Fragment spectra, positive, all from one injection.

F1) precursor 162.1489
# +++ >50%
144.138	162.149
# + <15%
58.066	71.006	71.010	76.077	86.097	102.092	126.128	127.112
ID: The ion is C8H20NO2+. (p = 0.99). Eluted at 26.3 min.
Peak assignments: 58.066 C3H8N+; 76.077 C3H10NO+ (loss of C5H10O); 86.097 C5H12N+ (loss of C3H8O2); 102.092 C5H12NO+ (loss of C3H8O); 126.128 C8H16N+ (loss of 2 H2O); 127.112 C8H15O+ (loss of H2O + NH3); 144.138 C8H18NO+ (loss of H2O); 162.149 precursor

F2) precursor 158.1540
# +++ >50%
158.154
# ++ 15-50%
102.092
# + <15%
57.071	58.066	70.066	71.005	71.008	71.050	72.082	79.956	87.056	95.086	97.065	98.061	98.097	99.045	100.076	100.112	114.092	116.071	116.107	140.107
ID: Likely formula C9H19NO ([M+H]+, ion C9H20NO+). (p = 0.92). Eluted at 25.9 min.
Peak assignments: 57.071 C4H9+; 58.066 C3H8N+; 71.050 C4H7O+ (loss of C5H13N); 72.082 C4H10N+ (loss of C5H10O); 98.097 C6H12N+ (loss of C3H8O); 100.076 C5H10NO+ (loss of C4H10); 100.112 C6H14N+ (loss of C3H6O); 102.092 C5H12NO+ (loss of C4H8); 114.092 C6H12NO+ (loss of C3H8); 116.107 C6H14NO+ (loss of C3H6); 158.154 precursor

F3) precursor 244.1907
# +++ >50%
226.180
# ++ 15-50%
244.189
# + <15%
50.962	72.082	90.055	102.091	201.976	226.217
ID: Tentative composition C13H26NO3+. (p = 0.89). Eluted at 26.1 min.
Peak assignments: 72.082 C4H10N+; 90.055 C3H8NO2+; 102.091 C5H12NO+; 226.180 C13H24NO2+ (loss of H2O); 244.189 precursor

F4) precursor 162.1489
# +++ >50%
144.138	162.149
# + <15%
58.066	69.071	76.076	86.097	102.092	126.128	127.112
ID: The ion is C8H20NO2+. (p = 0.99). Eluted at 26.5 min.
Peak assignments: 58.066 C3H8N+; 76.076 C3H10NO+ (loss of C5H10O); 86.097 C5H12N+ (loss of C3H8O2); 102.092 C5H12NO+ (loss of C3H8O); 126.128 C8H16N+ (loss of 2 H2O); 127.112 C8H15O+ (loss of H2O + NH3); 144.138 C8H18NO+ (loss of H2O); 162.149 precursor

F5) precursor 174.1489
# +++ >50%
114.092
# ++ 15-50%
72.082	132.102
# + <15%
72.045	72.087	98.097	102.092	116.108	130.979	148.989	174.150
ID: Likely formula C9H19NO2 ([M+H]+, ion C9H20NO2+). (p = 0.96). Eluted at 26.2 min.
Peak assignments: 72.082 C4H10N+; 98.097 C6H12N+ (loss of C3H8O2); 114.092 C6H12NO+ (loss of C3H8O); 132.102 C6H14NO2+ (loss of C3H6); 174.150 precursor
Chance of each structure for C9H19NO2 [M+H]+: CC(=O)CC(C)NC(C)(C)CO (in silico), p=14%; none of these, p=86%

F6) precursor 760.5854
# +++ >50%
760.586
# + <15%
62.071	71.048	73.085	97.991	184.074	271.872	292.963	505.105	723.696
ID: Lipid: PC 34:1 (C42H82NO8P, [M+H]+). Sum composition; the individual chains are not resolved. Eluted at 26.2 min.
Peak assignments: 184.074 C5H15NO4P+; 760.586 precursor

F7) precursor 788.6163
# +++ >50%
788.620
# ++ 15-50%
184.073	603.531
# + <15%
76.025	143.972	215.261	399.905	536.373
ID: Lipid: PC 36:1 (C44H86NO8P, [M+H]+). Sum composition; the individual chains are not resolved. Eluted at 26.2 min.
Peak assignments: 184.073 C5H15NO4P+; 536.373 C27H55NO7P+; 603.531 C39H71O4+; 788.620 precursor

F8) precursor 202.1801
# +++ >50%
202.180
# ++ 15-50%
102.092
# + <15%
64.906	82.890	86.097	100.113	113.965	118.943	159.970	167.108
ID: The ion is C11H24NO2+. (p = 0.99). Eluted at 26.3 min.
Peak assignments: 86.097 C5H12N+; 100.113 C6H14N+; 102.092 C5H12NO+; 202.180 precursor
Chance of each structure: Cyclohexyl isovalerate, CC(C)CC(=O)OC1CCCCC1 as [M+NH4]+, p=18%; 4-Hydroxy-1-(2-hydroxyethyl)-2,2,6,6-tetramethylpiperidine, CC1(C)CC(O)CC(C)(C)N1CCO as [M+H]+, p=4%; 2-Hexenyl 2-methylbutyrate, CCCC=CCOC(=O)C(C)CC as [M+NH4]+, p=3%; none of these, p=75%

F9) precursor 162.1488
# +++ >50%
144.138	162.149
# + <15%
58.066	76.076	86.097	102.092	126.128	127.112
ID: The ion is C8H20NO2+. (p = 0.99). Eluted at 26.1 min.
Peak assignments: 58.066 C3H8N+; 76.076 C3H10NO+ (loss of C5H10O); 86.097 C5H12N+ (loss of C3H8O2); 102.092 C5H12NO+ (loss of C3H8O); 126.128 C8H16N+ (loss of 2 H2O); 127.112 C8H15O+ (loss of H2O + NH3); 144.138 C8H18NO+ (loss of H2O); 162.149 precursor

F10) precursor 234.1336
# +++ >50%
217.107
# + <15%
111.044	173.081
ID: The ion is C10H20NO5+. (p = 1.00). Eluted at 26.4 min.
Peak assignments: 173.081 C8H13O4+ (loss of C2H7NO); 217.107 C10H17O5+ (loss of NH3)

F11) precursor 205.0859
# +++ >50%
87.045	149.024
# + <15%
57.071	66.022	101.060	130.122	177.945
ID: The ion is C12H13O3+. (p = 0.98). Eluted at 26.2 min.
Peak assignments: 57.071 C4H9+; 87.045 C4H7O2+; 101.060 C5H9O2+; 149.024 C8H5O3+ (loss of C4H8)

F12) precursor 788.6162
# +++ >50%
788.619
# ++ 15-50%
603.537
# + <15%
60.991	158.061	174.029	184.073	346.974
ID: phosphatidylcholine; PC 36:1; C44H86NO8P; [M+H]+. Eluted at 26.4 min.
Peak assignments: 60.991 CHO3+; 158.061 C10H8NO+; 184.073 C5H15NO4P+; 603.537 C39H71O4+; 788.619 precursor

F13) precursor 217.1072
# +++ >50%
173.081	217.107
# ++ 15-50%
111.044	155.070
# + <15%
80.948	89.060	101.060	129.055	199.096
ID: The ion is C10H17O5+. (p = 0.93). Eluted at 26.4 min.
Peak assignments: 89.060 C4H9O2+; 111.044 C6H7O2+; 129.055 C6H9O3+ (loss of C4H8O2); 155.070 C8H11O3+ (loss of C2H6O2); 173.081 C8H13O4+ (loss of C2H4O); 199.096 C10H15O4+ (loss of H2O); 217.107 precursor

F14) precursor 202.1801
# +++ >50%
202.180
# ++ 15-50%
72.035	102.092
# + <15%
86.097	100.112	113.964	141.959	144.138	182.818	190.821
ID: The ion is C11H24NO2+. (p = 0.99). Eluted at 25.9 min.
Peak assignments: 86.097 C5H12N+; 100.112 C6H14N+; 102.092 C5H12NO+; 144.138 C8H18NO+ (loss of C3H6O); 202.180 precursor
Chance of each structure: Cyclohexyl isovalerate, CC(C)CC(=O)OC1CCCCC1 as [M+NH4]+, p=18%; 4-Hydroxy-1-(2-hydroxyethyl)-2,2,6,6-tetramethylpiperidine, CC1(C)CC(O)CC(C)(C)N1CCO as [M+H]+, p=4%; 2-Hexenyl 2-methylbutyrate, CCCC=CCOC(=O)C(C)CC as [M+NH4]+, p=3%; none of these, p=75%

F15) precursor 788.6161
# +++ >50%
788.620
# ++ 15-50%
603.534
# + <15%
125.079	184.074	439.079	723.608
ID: Lipid: PC 36:1 (C44H86NO8P, [M+H]+). Eluted at 26.0 min.
Peak assignments: 184.074 C5H15NO4P+; 603.534 C39H71O4+; 788.620 precursor

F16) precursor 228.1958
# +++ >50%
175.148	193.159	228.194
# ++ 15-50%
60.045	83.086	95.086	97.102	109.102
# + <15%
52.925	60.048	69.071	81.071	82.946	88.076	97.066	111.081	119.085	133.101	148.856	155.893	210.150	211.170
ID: The ion is C13H26NO2+. (p = 1.00). Eluted at 26.0 min.
Peak assignments: 60.045 C2H6NO+; 69.071 C5H9+; 81.071 C6H9+; 83.086 C6H11+; 88.076 C4H10NO+; 95.086 C7H11+; 97.066 C6H9O+; 97.102 C7H13+; 109.102 C8H13+; 111.081 C7H11O+; 119.085 C9H11+; 133.101 C10H13+ (loss of C3H13NO2); 175.148 C13H19+ (loss of 2 H2O + NH3); 193.159 C13H21O+ (loss of H2O + NH3); 211.170 C13H23O2+ (loss of NH3); 228.194 precursor

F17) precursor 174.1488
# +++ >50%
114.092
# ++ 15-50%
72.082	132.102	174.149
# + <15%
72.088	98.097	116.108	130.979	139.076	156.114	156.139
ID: Likely formula C9H19NO2 ([M+H]+, ion C9H20NO2+). (p = 0.97). Eluted at 26.0 min.
Peak assignments: 72.082 C4H10N+; 114.092 C6H12NO+ (loss of C3H8O); 116.108 C6H14NO+ (loss of C3H6O); 132.102 C6H14NO2+ (loss of C3H6); 156.139 C9H18NO+ (loss of H2O); 174.149 precursor
Chance of each structure for C9H19NO2 [M+H]+: CC(=O)CC(C)NC(C)(C)CO (in silico), p=14%; none of these, p=86%

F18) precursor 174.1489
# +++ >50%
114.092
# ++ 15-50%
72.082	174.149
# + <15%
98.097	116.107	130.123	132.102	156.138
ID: Likely formula C9H19NO2 ([M+H]+, ion C9H20NO2+). (p = 0.97). Eluted at 26.4 min.
Peak assignments: 72.082 C4H10N+; 98.097 C6H12N+ (loss of C3H8O2); 114.092 C6H12NO+ (loss of C3H8O); 116.107 C6H14NO+ (loss of C3H6O); 132.102 C6H14NO2+ (loss of C3H6); 156.138 C9H18NO+ (loss of H2O); 174.149 precursor
Chance of each structure for C9H19NO2 [M+H]+: CC(=O)CC(C)NC(C)(C)CO (in silico), p=14%; none of these, p=86%

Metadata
Organism: Mus musculus
MS platform: Q Exactive
Run details: genotype: wild type; material: whole brain; extract: chloroform lipid extract, 3x diluted
Title: MetaboLights MTBLS378 - GNPS FDR-controlled metabolite annotation for high-resolution imaging mass spectrometry imaging MS (LC-MS assay)
